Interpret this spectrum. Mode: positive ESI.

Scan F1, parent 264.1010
strong (>30%): 160.0427 [C6H10NO2S+] 264.1010 [precursor]
medium (5-30%): 56.0502 [C3H6N+] 88.0221 [C3H6NS+] 98.0605 [C5H8NO+] 129.0661 [C5H9N2O2+] 134.0271 [C4H8NO2S+] 157.0432 [C6H9N2OS+] 175.0536 [C6H11N2O2S+] 177.0691 [C6H13N2O2S+] 205.0643 [C7H13N2O3S+] 247.0742
weak (<5%): 114.0375 [C5H8NS+] 158.0270 [C6H8NO2S+]
What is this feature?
Likely formula C9H17N3O4S ([M+H]+, ion C9H18N3O4S+). Likely class: Carboxylic acids and derivatives. Elutes at 184 s.

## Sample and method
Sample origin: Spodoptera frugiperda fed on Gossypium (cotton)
Mass spectrometer: Q Exactive
Preparation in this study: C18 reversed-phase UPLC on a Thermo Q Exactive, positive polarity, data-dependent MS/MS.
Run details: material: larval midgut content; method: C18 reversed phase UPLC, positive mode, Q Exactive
Study: Massive Cotton pos gutcontent faeces
MassIVE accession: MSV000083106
